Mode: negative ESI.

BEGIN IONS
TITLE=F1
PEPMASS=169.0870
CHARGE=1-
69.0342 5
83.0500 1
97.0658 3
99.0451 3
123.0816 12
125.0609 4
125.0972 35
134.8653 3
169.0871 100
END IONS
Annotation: Precursor ion composition C9H13O3-; no structure assigned. Retention 7.6 min.
Peaks: 69.0342: C4H5O- | 97.0658: C6H9O- (C3H4O2 lost) | 99.0451: C5H7O2- (C4H6O lost) | 123.0816: C8H11O- (CH2O2 lost) | 125.0609: C7H9O2- (C2H4O lost) | 125.0972: C8H13O- (CO2 lost) | 169.0871: C9H13O3- (precursor)

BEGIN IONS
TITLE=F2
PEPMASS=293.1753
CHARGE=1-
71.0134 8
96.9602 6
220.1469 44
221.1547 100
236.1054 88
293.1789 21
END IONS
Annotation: Ion C17H25O4-, likely [M-H]- of C17H26O4; structure open. Confidence 0.98. Retention 7.7 min.
Candidates for C17H26O4 [M-H]-, with the chance of each: CC(C)(C)C1=CC(O)(CCC(=O)O)C=C(C(C)(C)C)C1=O: 0.37 | CCOC(=O)C1=CC(O)(C(C)(C)C)C(=O)C(C(C)(C)C)=C1: 0.04 | (3,5-ditert-butyl-4-hydroxyphenyl) 3-hydroxypropanoate, CC(C)(C)c1cc(OC(=O)CCO)cc(C(C)(C)C)c1O: 0.04 | something else: 0.55
Peaks: 71.0134: C3H3O2- | 220.1469: C14H20O2-• | 221.1547: C14H21O2- (C3H4O2 lost) | 236.1054: C13H16O4-• | 293.1789: C17H25O4- (precursor)

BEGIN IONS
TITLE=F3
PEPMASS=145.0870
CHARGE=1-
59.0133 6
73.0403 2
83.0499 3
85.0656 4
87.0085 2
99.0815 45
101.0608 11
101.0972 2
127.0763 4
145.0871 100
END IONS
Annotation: Ion formula C7H13O3-; adduct and structure open. Confidence 1.00. Retention 5.5 min.
Peaks: 59.0133: C2H3O2- (C5H10O lost) | 83.0499: C5H7O- (C2H6O2 lost) | 85.0656: C5H9O- (C2H4O2 lost) | 87.0085: C3H3O3- (C4H10 lost) | 99.0815: C6H11O- (CH2O2 lost) | 101.0608: C5H9O2- (C2H4O lost) | 101.0972: C6H13O- (CO2 lost) | 127.0763: C7H11O2- (H2O lost) | 145.0871: C7H13O3- (precursor)

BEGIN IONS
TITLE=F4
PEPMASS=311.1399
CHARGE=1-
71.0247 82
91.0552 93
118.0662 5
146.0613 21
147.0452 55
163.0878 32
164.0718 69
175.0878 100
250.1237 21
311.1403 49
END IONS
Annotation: Phe-Phe, NC(Cc1ccccc1)C(=O)NC(Cc1ccccc1)C(=O)O or a close isomer (C18H20N2O3, [M-H]-). Likely class: Carboxylic acids and derivatives. Confidence 0.97. Retention 11.8 min.
Candidates for C18H20N2O3 [M-H]-, with the chance of each: Phe-Phe, NC(Cc1ccccc1)C(=O)NC(Cc1ccccc1)C(=O)O: 0.97 | something else: 0.03
Peaks: 71.0247: C2H3N2O- | 91.0552: C7H7- | 118.0662: C8H8N- | 146.0613: C9H8NO- | 147.0452: C9H7O2- | 163.0878: C9H11N2O- | 164.0718: C9H10NO2- | 175.0878: C10H11N2O- | 250.1237: C17H16NO- (CH3NO2 lost) | 311.1403: C18H19N2O3- (precursor)

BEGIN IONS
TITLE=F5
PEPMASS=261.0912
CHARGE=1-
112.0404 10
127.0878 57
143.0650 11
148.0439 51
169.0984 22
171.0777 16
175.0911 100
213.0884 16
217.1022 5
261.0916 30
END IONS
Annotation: Ion C10H17N2O4S-, likely [M-H]- of C10H18N2O4S; structure open. Likely class: Carboxylic acids and derivatives. Confidence 0.99. Retention 10.6 min.
Candidates for C10H18N2O4S [M-H]-, with the chance of each: 2-(2-acetamidopropanoylamino)-4-methylsulfanylbutanoic acid, CSCCC(NC(=O)C(C)NC(C)=O)C(=O)O (in silico): 0.22 | something else: 0.78
Peaks: 112.0404: C5H6NO2- | 127.0878: C6H11N2O- | 143.0650: C6H11N2S- | 148.0439: C5H10NO2S- | 169.0984: C8H13N2O2- (C2H4O2S lost) | 171.0777: C7H11N2O3- (C3H6OS lost) | 175.0911: C7H15N2OS- (C3H2O3 lost) | 213.0884: C9H13N2O4- (CH4S lost) | 217.1022: C9H17N2O2S- (CO2 lost) | 261.0916: C10H17N2O4S- (precursor)

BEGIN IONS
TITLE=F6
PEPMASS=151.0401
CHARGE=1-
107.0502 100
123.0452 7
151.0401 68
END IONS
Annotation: Ion C8H7O3-, likely [M-H]- of C8H8O3; structure open. Confidence 0.99. Retention 5.5 min.
Candidates for C8H8O3 [M-H]-, with the chance of each: 4-hydroxyphenylacetic acid, O=C(O)Cc1ccc(O)cc1: 0.19 | Mandelic acid, O=C(O)C(O)c1ccccc1: 0.03 | something else: 0.78
Peaks: 107.0502: C7H7O- (CO2 lost) | 123.0452: C7H7O2- (CO lost) | 151.0401: C8H7O3- (precursor)

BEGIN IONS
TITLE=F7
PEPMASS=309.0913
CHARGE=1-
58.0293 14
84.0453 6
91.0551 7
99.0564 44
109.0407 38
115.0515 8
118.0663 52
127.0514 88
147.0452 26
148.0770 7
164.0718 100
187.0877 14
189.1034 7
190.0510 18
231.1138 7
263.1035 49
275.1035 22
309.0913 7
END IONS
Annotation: Ion C14H17N2O4S-, likely [M-H]- of C14H18N2O4S; structure open. Likely class: Carboxylic acids and derivatives. Confidence 0.99. Retention 9.4 min.
Candidates for C14H18N2O4S [M-H]-, with the chance of each: CC(=O)NC(CS)C(=O)NC(Cc1ccccc1)C(=O)O (in silico): 0.15 | something else: 0.85
Peaks: 58.0293: C2H4NO- | 84.0453: C4H6NO- | 91.0551: C7H7- | 99.0564: C4H7N2O- | 109.0407: C5H5N2O- | 115.0515: C4H7N2O2- | 118.0663: C8H8N- | 127.0514: C5H7N2O2- | 147.0452: C9H7O2- | 148.0770: C9H10NO- | 164.0718: C9H10NO2- | 187.0877: C11H11N2O- | 189.1034: C11H13N2O- | 190.0510: C10H8NO3- | 231.1138: C13H15N2O2- (CH2O2S lost) | 263.1035: C13H15N2O4- (CH2S lost) | 275.1035: C14H15N2O4- (H2S lost) | 309.0913: C14H17N2O4S- (precursor)

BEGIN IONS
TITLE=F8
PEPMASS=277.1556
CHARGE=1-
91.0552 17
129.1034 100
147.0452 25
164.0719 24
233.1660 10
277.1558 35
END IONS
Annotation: Ion formula C15H21N2O3-; adduct and structure open. Likely class: Carboxylic acids and derivatives. Confidence 1.00. Retention 13.0 min.
Peaks: 91.0552: C7H7- | 129.1034: C6H13N2O- | 147.0452: C9H7O2- | 164.0719: C9H10NO2- | 233.1660: C14H21N2O- (CO2 lost) | 277.1558: C15H21N2O3- (precursor)

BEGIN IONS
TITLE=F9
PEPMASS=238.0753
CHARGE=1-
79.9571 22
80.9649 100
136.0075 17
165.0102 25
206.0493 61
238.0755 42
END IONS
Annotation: Ion C8H16NO5S-, likely [M-H]- of C8H17NO5S; structure open. Confidence 0.97. Retention 11.3 min.
Peaks: 80.9649: HO3S- | 136.0075: C3H6NO3S- | 206.0493: C7H12NO4S- (CH4O lost) | 238.0755: C8H16NO5S- (precursor)

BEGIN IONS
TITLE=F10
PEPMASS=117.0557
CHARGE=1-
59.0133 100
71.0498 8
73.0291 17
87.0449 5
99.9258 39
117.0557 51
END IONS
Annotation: Ion formula C5H9O3-; adduct and structure open. Confidence 1.00. Retention 9.7 min.
Peaks: 59.0133: C2H3O2- (C3H6O lost) | 71.0498: C4H7O- (CH2O2 lost) | 73.0291: C3H5O2- (C2H4O lost) | 87.0449: C4H7O2- (CH2O lost) | 117.0557: C5H9O3- (precursor)

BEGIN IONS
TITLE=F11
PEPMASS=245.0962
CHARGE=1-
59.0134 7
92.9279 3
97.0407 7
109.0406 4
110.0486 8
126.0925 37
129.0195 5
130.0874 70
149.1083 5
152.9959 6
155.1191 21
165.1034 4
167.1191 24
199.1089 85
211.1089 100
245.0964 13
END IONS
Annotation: Ion formula C10H17N2O3S-; adduct and structure open. Likely class: Carboxylic acids and derivatives. Confidence 0.99. Retention 9.8 min.
Peaks: 59.0134: C2H3O2- | 97.0407: C4H5N2O- | 126.0925: C7H12NO- | 130.0874: C6H12NO2- | 149.1083: C9H13N2- (CH4O3S lost) | 155.1191: C8H15N2O- (C2H2O2S lost) | 167.1191: C9H15N2O- (CH2O2S lost) | 199.1089: C9H15N2O3- (CH2S lost) | 211.1089: C10H15N2O3- (H2S lost) | 245.0964: C10H17N2O3S- (precursor)

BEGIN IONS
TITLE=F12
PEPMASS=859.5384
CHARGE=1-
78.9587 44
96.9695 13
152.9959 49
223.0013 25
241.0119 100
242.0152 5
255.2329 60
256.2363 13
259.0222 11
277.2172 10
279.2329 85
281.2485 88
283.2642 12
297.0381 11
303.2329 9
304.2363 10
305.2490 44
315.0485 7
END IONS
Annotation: Lipid: PI 36:3 (C45H81O13P, [M-H]-). Sum composition; the individual chains are not resolved. Retention 5.3 min.
Peaks: 78.9587: O3P- | 96.9695: H2O4P- | 152.9959: C3H6O5P- | 223.0013: C6H8O7P- | 241.0119: C6H10O8P- | 255.2329: C16H31O2- | 259.0222: C6H12O9P- | 277.2172: C18H29O2- | 279.2329: C18H31O2- | 281.2485: C18H33O2- | 283.2642: C18H35O2- | 297.0381: C9H14O9P- | 303.2329: C20H31O2- | 305.2490: C20H33O2- | 315.0485: C9H16O10P-

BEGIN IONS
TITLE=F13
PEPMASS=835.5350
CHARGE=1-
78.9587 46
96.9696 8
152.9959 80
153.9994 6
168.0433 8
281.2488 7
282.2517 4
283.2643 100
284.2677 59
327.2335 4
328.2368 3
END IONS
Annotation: Ion C43H80O13P-, likely [M-H]- of C43H81O13P; structure open. Likely class: Glycerophospholipids. Confidence 0.93. Retention 10.7 min.
Peaks: 78.9587: O3P- | 96.9696: H2O4P- | 152.9959: C3H6O5P- | 281.2488: C18H33O2- | 283.2643: C18H35O2-

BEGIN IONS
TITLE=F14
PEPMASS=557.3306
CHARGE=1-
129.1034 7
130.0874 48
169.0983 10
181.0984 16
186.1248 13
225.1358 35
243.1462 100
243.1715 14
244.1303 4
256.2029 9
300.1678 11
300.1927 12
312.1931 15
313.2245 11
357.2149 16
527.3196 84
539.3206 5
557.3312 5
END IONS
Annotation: Ion C25H45N6O8-, likely [M-H]- of C25H46N6O8; structure open. Confidence 0.99. Retention 13.4 min.
Peaks: 129.1034: C6H13N2O- | 130.0874: C6H12NO2- | 169.0983: C8H13N2O2- | 181.0984: C9H13N2O2- | 186.1248: C8H16N3O2- | 225.1358: C10H17N4O2- | 243.1462: C10H19N4O3- | 243.1715: C12H23N2O3- | 256.2029: C13H26N3O2- | 300.1927: C14H26N3O4- | 312.1931: C15H26N3O4- | 313.2245: C15H29N4O3- | 357.2149: C16H29N4O5- | 527.3196: C24H43N6O7- (CH2O lost) | 539.3206: C25H43N6O7- (H2O lost) | 557.3312: C25H45N6O8- (precursor)

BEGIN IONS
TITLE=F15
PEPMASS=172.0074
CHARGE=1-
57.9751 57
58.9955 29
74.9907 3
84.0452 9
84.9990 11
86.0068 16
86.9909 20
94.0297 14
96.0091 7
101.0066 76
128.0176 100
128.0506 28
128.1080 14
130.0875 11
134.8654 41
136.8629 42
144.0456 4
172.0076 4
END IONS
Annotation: Ion formula C6H6NO3S-; adduct and structure open. Confidence 0.98. Retention 9.8 min.
Peaks: 57.9751: CNS- | 58.9955: C2H3S- | 84.0452: C4H6NO- (C2O2S lost) | 86.0068: C3H4NS- (C3H2O3 lost) | 86.9909: C3H3OS- (C3H3NO2 lost) | 94.0297: C5H4NO- (CH2O2S lost) | 96.0091: C4H2NO2- (C2H4OS lost) | 101.0066: C4H5OS- (C2HNO2 lost) | 128.0176: C5H6NOS- (CO2 lost) | 172.0076: C6H6NO3S- (precursor)

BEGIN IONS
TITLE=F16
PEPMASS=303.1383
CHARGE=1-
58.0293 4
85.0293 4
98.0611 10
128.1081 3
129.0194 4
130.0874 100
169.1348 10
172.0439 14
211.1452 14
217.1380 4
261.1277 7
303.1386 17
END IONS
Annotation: Ion C13H23N2O4S-, likely [M-H]- of C13H24N2O4S; structure open. Likely class: Carboxylic acids and derivatives. Confidence 1.00. Retention 9.7 min.
Candidates for C13H24N2O4S [M-H]-, with the chance of each: N-acetyl-methionyl-isoleucine, CCC(C)C(NC(=O)C(CCSC)NC(C)=O)C(=O)O: 0.15 | N-acetyl-methionyl-leucine, CSCCC(NC(C)=O)C(=O)NC(CC(C)C)C(=O)O: 0.11 | something else: 0.74
Peaks: 58.0293: C2H4NO- | 85.0293: C4H5O2- | 98.0611: C5H8NO- | 130.0874: C6H12NO2- | 169.1348: C9H17N2O- | 172.0439: C7H10NO2S- | 211.1452: C11H19N2O2- (C2H4O2S lost) | 217.1380: C10H21N2OS- (C3H2O3 lost) | 261.1277: C11H21N2O3S- (C2H2O lost) | 303.1386: C13H23N2O4S- (precursor)

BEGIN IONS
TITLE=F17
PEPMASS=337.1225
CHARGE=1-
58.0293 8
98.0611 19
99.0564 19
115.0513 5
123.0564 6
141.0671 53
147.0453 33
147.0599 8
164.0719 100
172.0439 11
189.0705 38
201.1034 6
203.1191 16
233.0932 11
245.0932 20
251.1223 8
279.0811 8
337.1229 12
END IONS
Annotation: Ion formula C16H21N2O4S-; adduct and structure open. Likely class: Carboxylic acids and derivatives. Confidence 1.00. Retention 9.7 min.
Peaks: 58.0293: C2H4NO- | 98.0611: C5H8NO- | 99.0564: C4H7N2O- | 115.0513: C4H7N2O2- | 123.0564: C6H7N2O- | 141.0671: C6H9N2O2- | 147.0453: C9H7O2- | 147.0599: C5H11N2OS- | 164.0719: C9H10NO2- | 172.0439: C7H10NO2S- | 201.1034: C12H13N2O- | 203.1191: C12H15N2O- | 233.0932: C12H13N2O3- | 245.0932: C13H13N2O3- (C3H8OS lost) | 251.1223: C13H19N2OS- (C3H2O3 lost) | 279.0811: C13H15N2O3S- (C3H6O lost) | 337.1229: C16H21N2O4S- (precursor)

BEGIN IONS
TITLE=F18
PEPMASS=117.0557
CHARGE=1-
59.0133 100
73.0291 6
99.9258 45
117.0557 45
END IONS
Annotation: Ion formula C5H9O3-; adduct and structure open. Confidence 1.00. Retention 8.3 min.
Peaks: 59.0133: C2H3O2- (C3H6O lost) | 73.0291: C3H5O2- (C2H4O lost) | 117.0557: C5H9O3- (precursor)

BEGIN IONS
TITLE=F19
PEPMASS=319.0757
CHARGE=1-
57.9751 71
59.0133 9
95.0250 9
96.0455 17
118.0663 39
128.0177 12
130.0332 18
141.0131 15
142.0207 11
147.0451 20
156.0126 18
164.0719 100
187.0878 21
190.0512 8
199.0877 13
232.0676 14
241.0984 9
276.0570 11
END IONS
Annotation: Ion C15H15N2O4S-, likely [M-H]- of C15H16N2O4S; structure open. Likely class: Carboxylic acids and derivatives. Confidence 0.99. Retention 8.6 min.
Peaks: 57.9751: CNS- | 59.0133: C2H3O2- | 95.0250: C4H3N2O- | 96.0455: C5H6NO- | 118.0663: C8H8N- | 128.0177: C5H6NOS- | 130.0332: C5H8NOS- | 141.0131: C5H5N2OS- | 142.0207: C5H6N2OS-• | 147.0451: C9H7O2- | 156.0126: C6H6NO2S- | 164.0719: C9H10NO2- | 187.0878: C11H11N2O- | 190.0512: C10H8NO3- | 199.0877: C12H11N2O- | 232.0676: C12H12N2OS-• | 241.0984: C14H13N2O2- (CH2O2S lost) | 276.0570: C13H12N2O3S-•

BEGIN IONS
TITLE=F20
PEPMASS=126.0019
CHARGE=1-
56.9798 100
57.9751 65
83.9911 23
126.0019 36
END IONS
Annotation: Ion C5H4NOS-, likely [M-H]- of C5H5NOS; structure open. Confidence 0.99. Retention 5.3 min.
Candidates for C5H5NOS [M-H]-, with the chance of each: 2-sulfanyl-1H-pyridin-4-one, O=c1cc[nH]c(S)c1: 0.11 | 2-Acetylthiazole, CC(=O)c1nccs1: 0.04 | something else: 0.85
Peaks: 56.9798: C2HS- (C3H3NO lost) | 57.9751: CNS- (C4H4O lost) | 83.9911: C3H2NS- (C2H2O lost) | 126.0019: C5H4NOS- (precursor)

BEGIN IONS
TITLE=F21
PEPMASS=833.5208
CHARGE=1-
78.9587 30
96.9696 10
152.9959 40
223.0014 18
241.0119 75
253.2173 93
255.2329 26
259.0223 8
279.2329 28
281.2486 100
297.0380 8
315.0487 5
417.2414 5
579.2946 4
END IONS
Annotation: Head-group and chain ions give phosphatidylinositol: PI 16:1_18:1, C43H79O13P, [M-H]-. Retention 5.3 min.
Peaks: 78.9587: O3P- | 96.9696: H2O4P- | 152.9959: C3H6O5P- | 223.0014: C6H8O7P- | 241.0119: C6H10O8P- | 253.2173: C16H29O2- | 255.2329: C16H31O2- | 259.0223: C6H12O9P- | 279.2329: C18H31O2- | 281.2486: C18H33O2- | 297.0380: C9H14O9P- | 315.0487: C9H16O10P- | 417.2414: C21H38O6P-

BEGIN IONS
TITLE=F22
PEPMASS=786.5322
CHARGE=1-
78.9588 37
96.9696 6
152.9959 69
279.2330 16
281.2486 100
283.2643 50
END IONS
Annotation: Ion C42H77NO10P-, likely [M-H]- of C42H78NO10P; structure open. Likely class: Glycerophospholipids. Confidence 0.97. Retention 10.8 min.
Peaks: 78.9588: O3P- | 96.9696: H2O4P- | 152.9959: C3H6O5P- | 279.2330: C18H31O2- | 281.2486: C18H33O2- | 283.2643: C18H35O2-

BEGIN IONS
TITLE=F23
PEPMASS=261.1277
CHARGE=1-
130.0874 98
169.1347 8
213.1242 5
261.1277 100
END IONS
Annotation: Ion C11H21N2O3S-, likely [M-H]- of C11H22N2O3S; structure open. Likely class: Carboxylic acids and derivatives. Confidence 0.99. Retention 13.6 min.
Candidates for C11H22N2O3S [M-H]-, with the chance of each: methionylisoleucine, CCC(C)C(NC(=O)C(N)CCSC)C(=O)O: 0.08 | Met-Leu, CSCCC(N)C(=O)NC(CC(C)C)C(=O)O: 0.06 | something else: 0.86
Peaks: 130.0874: C6H12NO2- | 169.1347: C9H17N2O- (C2H4O2S lost) | 213.1242: C10H17N2O3- (CH4S lost) | 261.1277: C11H21N2O3S- (precursor)

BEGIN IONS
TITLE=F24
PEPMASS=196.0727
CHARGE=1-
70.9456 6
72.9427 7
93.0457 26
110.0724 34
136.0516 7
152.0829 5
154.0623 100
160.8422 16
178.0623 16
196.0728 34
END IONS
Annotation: Tentative: N-Acetylhistidine (C8H11N3O3, [M-H]-), CC(=O)NC(Cc1cnc[nH]1)C(=O)O, or a close isomer. (Organic acids and derivatives > Carboxylic acids and derivatives). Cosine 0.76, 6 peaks. Retention 12.8 min.
Peaks: 93.0457: C5H5N2- | 110.0724: C5H8N3- (C3H2O3 lost) | 136.0516: C6H6N3O- (C2H4O2 lost) | 152.0829: C7H10N3O- (CO2 lost) | 154.0623: C6H8N3O2- (C2H2O lost) | 178.0623: C8H8N3O2- (H2O lost) | 196.0728: C8H10N3O3- (precursor)

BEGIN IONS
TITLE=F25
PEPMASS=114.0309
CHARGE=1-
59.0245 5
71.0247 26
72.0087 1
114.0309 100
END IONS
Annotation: Ion C3H4N3O2-, likely [M-H]- of C3H5N3O2; structure open. Confidence 1.00. Retention 12.7 min.
Candidates for C3H5N3O2 [M-H]-, with the chance of each: 1,3,5-triazinane-2,4-dione, O=C1NCNC(=O)N1: 0.11 | 1,2,4-triazinane-3,5-dione, O=C1CNNC(=O)N1: 0.08 | NC1=NC(=O)NC1O (in silico): 0.06 | something else: 0.75
Peaks: 71.0247: C2H3N2O- (HNCO lost) | 114.0309: C3H4N3O2- (precursor)

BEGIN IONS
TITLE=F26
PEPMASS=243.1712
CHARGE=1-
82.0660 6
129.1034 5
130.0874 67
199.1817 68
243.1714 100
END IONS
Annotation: Ion formula C12H23N2O3-; adduct and structure open. Likely class: Carboxylic acids and derivatives. Confidence 1.00. Retention 13.4 min.
Peaks: 82.0660: C5H8N- | 129.1034: C6H13N2O- | 130.0874: C6H12NO2- | 199.1817: C11H23N2O- (CO2 lost) | 243.1714: C12H23N2O3- (precursor)

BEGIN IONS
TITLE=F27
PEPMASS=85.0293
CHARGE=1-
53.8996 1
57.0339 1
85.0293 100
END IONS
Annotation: Ion formula C4H5O2-; adduct and structure open. May be an in-source fragment. Confidence 0.98. Retention 5.6 min.
Peaks: 57.0339: C3H5O- (CO lost) | 85.0293: C4H5O2- (precursor)

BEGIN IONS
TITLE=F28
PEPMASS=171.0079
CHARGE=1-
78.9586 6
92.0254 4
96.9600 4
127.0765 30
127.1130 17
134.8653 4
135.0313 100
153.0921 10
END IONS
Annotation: Ion formula C5H4ClN4O-; adduct and structure open. Confidence 0.99. Retention 11.7 min.
Candidates for C5H4N4O [M+Cl]-, with the chance of each: Hypoxanthine, Oc1ncnc2nc[nH]c12: 0.18 | Allopurinol, Oc1ncnc2n[nH]cc12: 0.09 | 2-Hydroxypurine, O=c1ncc2[nH]cnc2[nH]1: 0.03 | something else: 0.70
Peaks: 135.0313: C5H3N4O- (HCl lost)

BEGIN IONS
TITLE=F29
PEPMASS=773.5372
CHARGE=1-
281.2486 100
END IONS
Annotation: Ion C42H78O10P-, likely [M-H]- of C42H79O10P; structure open. Likely class: Glycerophospholipids. Confidence 0.93. Retention 7.5 min.
Peaks: 281.2486: C18H33O2-

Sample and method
Source: Mus musculus
Instrument: Thermo Exactive Plus Orbitrap
Study design: Mouse bone marrow-derived macrophages were stimulated with LPS, cystine starvation, or both to study a lytic cell death driven by innate immune signaling and metabolic disruption. Polar metabolites were profiled by untargeted HILIC LC-MS in positive and negative modes.
Sample: time: 9 h; treatment: cystine starvation plus LPS; method: HILIC, negative mode; genotype: wild type; material: bone marrow-derived macrophages
Dataset: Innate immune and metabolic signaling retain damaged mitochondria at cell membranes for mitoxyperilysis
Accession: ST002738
